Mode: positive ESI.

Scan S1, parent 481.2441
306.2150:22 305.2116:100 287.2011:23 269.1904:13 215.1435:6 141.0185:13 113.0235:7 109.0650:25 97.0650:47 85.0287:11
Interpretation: Ion C25H37O9+, likely [M+H]+ of C25H36O9; structure open. Eluted at 174 s.
Assigned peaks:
  305.2116 C19H29O3+
  287.2011 C19H27O2+
  269.1904 C19H25O+
  215.1435 C15H19O+
  141.0185 C6H5O4+
  113.0235 C5H5O3+
  109.0650 C7H9O+
  97.0650 C6H9O+
  85.0287 C4H5O2+

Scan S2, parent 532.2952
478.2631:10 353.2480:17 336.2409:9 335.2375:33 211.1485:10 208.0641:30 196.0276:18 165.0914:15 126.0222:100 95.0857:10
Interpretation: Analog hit: (((3a,7a,22S)-3,7,22-trihydroxy-24-oxocholan-24-yl)amino)ethanesulfonic acid | CC(CC(O)C(=O)NCCS(=O)(=O)O)C1CCC2C3C(O)CC4CC(O)CCC4(C)C3CCC12C | [M+H]+ | delta +15.9949 | +O. Formula C26H45NO8S, [M+H]+. The formula is firmer than the structure. Eluted at 175 s.
Assigned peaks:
  353.2480 C24H33O2+
  335.2375 C24H31O+
  211.1485 C16H19+
  208.0641 C7H14NO4S+
  196.0276 C5H10NO5S+
  165.0914 C10H13O2+
  126.0222 C2H8NO3S+
  95.0857 C7H11+

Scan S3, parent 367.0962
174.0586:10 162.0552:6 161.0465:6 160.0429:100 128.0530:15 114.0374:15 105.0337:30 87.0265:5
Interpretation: Ion C16H19N2O6S+, likely [M+H]+ of C16H18N2O6S; structure open. Eluted at 176 s.
Assigned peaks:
  174.0586 C7H12NO2S+
  162.0552 C9H8NO2+
  160.0429 C6H10NO2S+
  128.0530 C6H10NS+
  114.0374 C5H8NS+
  105.0337 C7H5O+
  87.0265 C4H7S+
Chance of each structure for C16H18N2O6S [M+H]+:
  CC1(C)SC(C(NC(=O)C(=O)c2ccccc2)C(=O)O)NC1C(=O)O (in silico), p=15%
  CC1(C)SC(C(=O)C(NC(=O)c2ccccc2)C(=O)O)NC1C(=O)O (in silico), p=5%
  not listed, p=80%

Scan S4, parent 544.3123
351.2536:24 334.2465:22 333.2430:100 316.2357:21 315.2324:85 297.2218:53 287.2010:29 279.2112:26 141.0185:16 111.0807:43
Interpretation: Ion C27H46NO10+, likely [M+NH4]+ of C27H42O10; structure open. Eluted at 178 s.
Assigned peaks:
  351.2536 C21H35O4+
  333.2430 C21H33O3+
  315.2324 C21H31O2+
  297.2218 C21H29O+
  287.2010 C19H27O2+
  279.2112 C21H27+
  141.0185 C6H5O4+
  111.0807 C7H11O+

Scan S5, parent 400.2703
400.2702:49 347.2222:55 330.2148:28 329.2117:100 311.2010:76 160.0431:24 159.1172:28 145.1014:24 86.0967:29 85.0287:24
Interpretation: Ion formula C21H38NO6+; adduct and structure open. Class: Steroids and steroid derivatives. Eluted at 180 s.
Assigned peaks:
  400.2702 C21H38NO6+ precursor
  347.2222 C21H31O4+ loss of 2 H2O + NH3
  329.2117 C21H29O3+ loss of H9NO3
  311.2010 C21H27O2+ loss of H11NO4
  159.1172 C12H15+
  145.1014 C11H13+
  85.0287 C4H5O2+

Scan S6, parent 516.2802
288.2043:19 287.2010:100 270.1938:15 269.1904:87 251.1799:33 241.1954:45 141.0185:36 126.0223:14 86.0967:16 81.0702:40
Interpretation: Ion C24H37F3N5O4+; neutral C24H36F3N5O4, RDBE 8; structure open. Eluted at 180 s.
Assigned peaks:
  287.2010 C19H27O2+
  269.1904 C19H25O+
  251.1799 C19H23+
  241.1954 C18H25+
  141.0185 C6H5O4+
  86.0967 C5H12N+
  81.0702 C6H9+

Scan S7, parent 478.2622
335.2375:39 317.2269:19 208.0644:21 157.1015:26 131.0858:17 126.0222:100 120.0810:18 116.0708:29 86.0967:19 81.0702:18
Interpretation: Tentative composition C26H40NO5S+. Possibly formed in the source. Eluted at 180 s.
Assigned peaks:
  335.2375 C24H31O+
  317.2269 C24H29+
  208.0644 C7H14NO4S+
  157.1015 C12H13+
  131.0858 C10H11+
  126.0222 C2H8NO3S+
  120.0810 C8H10N+
  116.0708 C5H10NO2+
  86.0967 C5H12N+
  81.0702 C6H9+

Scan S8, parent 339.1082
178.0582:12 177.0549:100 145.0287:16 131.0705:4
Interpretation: Ion formula C16H19O8+; adduct and structure open. Eluted at 182 s.
Assigned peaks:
  177.0549 C10H9O3+
  145.0287 C9H5O2+
  131.0705 C6H11O3+

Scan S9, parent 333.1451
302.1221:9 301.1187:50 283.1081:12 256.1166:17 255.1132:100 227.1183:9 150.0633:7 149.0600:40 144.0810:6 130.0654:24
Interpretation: Ion C17H21N2O5+, likely [M+H]+ of C17H20N2O5; structure open. Eluted at 183 s.
Assigned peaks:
  301.1187 C16H17N2O4+ loss of CH4O
  283.1081 C16H15N2O3+ loss of CH6O2
  255.1132 C15H15N2O2+ loss of C2H6O3
  227.1183 C14H15N2O+
  149.0600 C9H9O2+
  144.0810 C10H10N+
  130.0654 C9H8N+

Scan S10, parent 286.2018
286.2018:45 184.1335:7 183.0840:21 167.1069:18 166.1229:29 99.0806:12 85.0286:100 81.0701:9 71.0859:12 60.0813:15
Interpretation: Level 3: CAR 8:1 | C15H27NO4 | [M+H]+. The chain is known only by its carbons and double bonds. Eluted at 183 s.
Assigned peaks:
  286.2018 C15H28NO4+ precursor
  184.1335 C10H18NO2+
  167.1069 C10H15O2+
  166.1229 C10H16NO+
  99.0806 C6H11O+
  85.0286 C4H5O2+
  81.0701 C6H9+
  71.0859 C5H11+
  60.0813 C3H10N+

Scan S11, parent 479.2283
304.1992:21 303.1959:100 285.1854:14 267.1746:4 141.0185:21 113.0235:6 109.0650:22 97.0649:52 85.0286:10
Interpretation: Ion C25H35O9+, likely [M+H]+ of C25H34O9; structure open. Class: Steroids and steroid derivatives. Eluted at 185 s.
Assigned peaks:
  303.1959 C19H27O3+
  285.1854 C19H25O2+
  267.1746 C19H23O+
  141.0185 C6H5O4+
  113.0235 C5H5O3+
  109.0650 C7H9O+
  97.0649 C6H9O+
  85.0286 C4H5O2+
Chance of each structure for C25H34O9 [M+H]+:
  4-Hadg, CC12CCC3C(CCC4=C(OC5OC(C(=O)O)C(O)C(O)C5O)C(=O)CCC43C)C1CCC2=O, p=7%
  CC12CCC(=O)C=C1CCC1C2CCC2(C)C(OC3OC(C(=O)O)C(O)C(O)C3O)C(=O)CC12 (in silico), p=3%
  not listed, p=90%

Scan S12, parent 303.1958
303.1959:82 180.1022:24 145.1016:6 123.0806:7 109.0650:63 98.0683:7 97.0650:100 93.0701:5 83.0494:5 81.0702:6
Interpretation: Ion formula C19H27O3+; adduct and structure open. May be an in-source fragment of S11. Eluted at 185 s.
Assigned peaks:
  303.1959 C19H27O3+ precursor
  145.1016 C11H13+
  123.0806 C8H11O+
  109.0650 C7H9O+
  97.0650 C6H9O+
  93.0701 C7H9+
  83.0494 C5H7O+
  81.0702 C6H9+

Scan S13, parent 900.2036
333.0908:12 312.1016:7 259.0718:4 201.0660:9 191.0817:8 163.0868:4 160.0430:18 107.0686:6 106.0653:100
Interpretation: Unassigned. Eluted at 186 s.

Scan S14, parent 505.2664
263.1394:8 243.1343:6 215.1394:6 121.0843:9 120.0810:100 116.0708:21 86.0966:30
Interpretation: Ion formula C25H37N4O7+; adduct and structure open. Eluted at 187 s.
Assigned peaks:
  263.1394 C14H19N2O3+
  243.1343 C11H19N2O4+
  215.1394 C10H19N2O3+
  120.0810 C8H10N+
  116.0708 C5H10NO2+
  86.0966 C5H12N+

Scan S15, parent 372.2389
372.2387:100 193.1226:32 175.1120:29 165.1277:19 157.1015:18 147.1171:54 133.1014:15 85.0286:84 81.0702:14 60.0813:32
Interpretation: Fragments are those of a acylcarnitine. Mass fits CAR 12:2;O2, C19H33NO6, as [M+H]+. Eluted at 188 s.
Assigned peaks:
  372.2387 C19H34NO6+ precursor
  193.1226 C12H17O2+
  175.1120 C12H15O+
  165.1277 C11H17O+
  157.1015 C12H13+
  147.1171 C11H15+
  133.1014 C10H13+
  85.0286 C4H5O2+
  81.0702 C6H9+
  60.0813 C3H10N+

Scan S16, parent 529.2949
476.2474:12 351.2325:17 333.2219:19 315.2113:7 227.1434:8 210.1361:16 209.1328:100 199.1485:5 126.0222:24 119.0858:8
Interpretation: Ion C26H45N2O7S+, likely [M+NH4]+ of C26H41NO7S; structure open. Eluted at 189 s.
Assigned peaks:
  476.2474 C26H38NO5S+ loss of 2 H2O + NH3
  227.1434 C16H19O+
  199.1485 C15H19+
  126.0222 C2H8NO3S+
  119.0858 C9H11+

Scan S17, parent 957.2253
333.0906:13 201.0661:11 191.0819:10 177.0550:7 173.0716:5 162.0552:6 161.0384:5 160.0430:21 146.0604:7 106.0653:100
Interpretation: Not annotated. Eluted at 190 s.

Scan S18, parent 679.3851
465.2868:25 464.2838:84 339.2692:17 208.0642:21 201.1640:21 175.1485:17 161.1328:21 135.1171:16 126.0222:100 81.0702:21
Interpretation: Ion C32H59N2O11S+, likely [M+NH4]+ of C32H55NO11S; structure open. Class: Steroids and steroid derivatives. Eluted at 190 s.
Assigned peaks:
  339.2692 C24H35O+
  208.0642 C7H14NO4S+
  201.1640 C15H21+
  175.1485 C13H19+
  161.1328 C12H17+
  135.1171 C10H15+
  126.0222 C2H8NO3S+
  81.0702 C6H9+
Chance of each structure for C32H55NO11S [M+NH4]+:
  CC(CCC(=O)NCCS(=O)(=O)O)C1CCC2C3C(O)CC4CC(OC5OC(CO)C(O)C(O)C5O)CCC4(C)C3CCC12C (in silico), p=12%
  CC(CCC(=O)NCCS(=O)(=O)O)C1CCC2C3C(OC4OC(CO)C(O)C(O)C4O)CC4CC(O)CCC4(C)C3CCC12C (in silico), p=5%
  not listed, p=83%

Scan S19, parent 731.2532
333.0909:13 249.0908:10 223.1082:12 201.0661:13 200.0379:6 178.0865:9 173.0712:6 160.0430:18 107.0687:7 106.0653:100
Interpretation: Ion formula C33H43N6O9S2+; adduct and structure open. Eluted at 194 s.
Assigned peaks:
  223.1082 C11H15N2O3+
  200.0379 C8H10NO3S+
  178.0865 C10H12NO2+
  173.0712 C10H9N2O+
  160.0430 C6H10NO2S+
  106.0653 C7H8N+

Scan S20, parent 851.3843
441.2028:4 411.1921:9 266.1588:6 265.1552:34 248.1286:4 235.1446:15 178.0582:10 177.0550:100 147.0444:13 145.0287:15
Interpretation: Unknown. Eluted at 194 s.

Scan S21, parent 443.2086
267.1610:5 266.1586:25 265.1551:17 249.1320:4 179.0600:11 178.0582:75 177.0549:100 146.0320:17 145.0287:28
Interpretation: Unassigned. Eluted at 195 s.

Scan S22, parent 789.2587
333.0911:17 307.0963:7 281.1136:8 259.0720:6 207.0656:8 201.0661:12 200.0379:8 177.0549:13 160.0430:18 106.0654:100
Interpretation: Unknown. Eluted at 196 s.

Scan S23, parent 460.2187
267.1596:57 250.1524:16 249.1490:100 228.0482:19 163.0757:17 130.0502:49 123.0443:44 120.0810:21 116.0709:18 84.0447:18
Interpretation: Ion formula C21H34NO10+; adduct and structure open. Eluted at 198 s.
Assigned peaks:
  267.1596 C15H23O4+
  249.1490 C15H21O3+
  163.0757 C10H11O2+
  123.0443 C7H7O2+

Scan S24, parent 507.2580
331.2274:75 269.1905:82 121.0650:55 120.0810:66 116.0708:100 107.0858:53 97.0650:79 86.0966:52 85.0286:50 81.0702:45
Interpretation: Ion C26H34F3N4O3+; neutral C26H33F3N4O3, RDBE 11; structure open. Eluted at 201 s.
Assigned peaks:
  331.2274 C21H31O3+
  269.1905 C19H25O+
  121.0650 C8H9O+
  120.0810 C8H10N+
  116.0708 C5H10NO2+
  107.0858 C8H11+
  97.0650 C6H9O+
  86.0966 C5H12N+
  85.0286 C4H5O2+
  81.0702 C6H9+

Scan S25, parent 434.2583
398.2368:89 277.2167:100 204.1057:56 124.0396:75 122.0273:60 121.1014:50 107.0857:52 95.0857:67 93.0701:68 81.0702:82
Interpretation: Ion C21H40NO6S+, likely [M+H]+ of C21H39NO6S; structure open. Eluted at 202 s.
Assigned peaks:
  398.2368 C21H36NO4S+ loss of 2 H2O
  277.2167 C18H29O2+
  204.1057 C9H18NO2S+
  124.0396 C6H6NO2+
  122.0273 C3H8NO2S+
  121.1014 C9H13+
  107.0857 C8H11+
  95.0857 C7H11+
  93.0701 C7H9+
  81.0702 C6H9+

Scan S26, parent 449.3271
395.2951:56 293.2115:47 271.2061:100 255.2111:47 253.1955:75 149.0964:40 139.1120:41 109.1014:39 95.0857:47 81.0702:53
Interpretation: Ion formula C27H45O5+; adduct and structure open. Eluted at 202 s.
Assigned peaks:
  395.2951 C27H39O2+ loss of 3 H2O
  293.2115 C18H29O3+
  271.2061 C19H27O+
  255.2111 C19H27+
  149.0964 C10H13O+
  139.1120 C9H15O+
  109.1014 C8H13+
  95.0857 C7H11+
  81.0702 C6H9+

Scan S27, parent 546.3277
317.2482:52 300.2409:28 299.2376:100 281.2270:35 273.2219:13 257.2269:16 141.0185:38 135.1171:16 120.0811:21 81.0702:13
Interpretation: Ion formula C27H48NO10+; adduct and structure open. Eluted at 202 s.
Assigned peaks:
  317.2482 C21H33O2+
  299.2376 C21H31O+
  281.2270 C21H29+
  273.2219 C19H29O+
  257.2269 C19H29+
  141.0185 C6H5O4+
  135.1171 C10H15+
  81.0702 C6H9+

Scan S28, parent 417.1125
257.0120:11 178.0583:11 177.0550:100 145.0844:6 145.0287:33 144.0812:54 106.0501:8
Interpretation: Ion C20H21N2O6S+, likely [M+H]+ of C20H20N2O6S; structure open. Eluted at 204 s.
Assigned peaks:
  257.0120 C10H9O6S+
  177.0550 C10H9O3+
  145.0287 C9H5O2+
  144.0812 C10H10N+
  106.0501 C3H8NO3+
Chance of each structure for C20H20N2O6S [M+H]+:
  COc1cc(C=CC(=O)NCCc2c[nH]c3ccccc23)ccc1OS(=O)(=O)O (in silico), p=22%
  not listed, p=78%

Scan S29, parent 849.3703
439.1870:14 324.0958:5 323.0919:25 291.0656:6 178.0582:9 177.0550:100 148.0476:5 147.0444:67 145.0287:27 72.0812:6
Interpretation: Unknown. Eluted at 207 s.

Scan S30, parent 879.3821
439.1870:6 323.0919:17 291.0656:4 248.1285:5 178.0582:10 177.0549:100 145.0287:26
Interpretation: Unknown. Eluted at 208 s.

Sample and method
Species: Mus musculus
MS platform: Q Exactive
Preparation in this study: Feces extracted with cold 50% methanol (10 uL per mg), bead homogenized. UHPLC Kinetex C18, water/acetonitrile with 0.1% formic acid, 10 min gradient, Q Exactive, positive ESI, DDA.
Material: feces
Method: C18 positive mode DDA Q Exactive
Study: Maternal Infant Mouse Antibiotics
Accession: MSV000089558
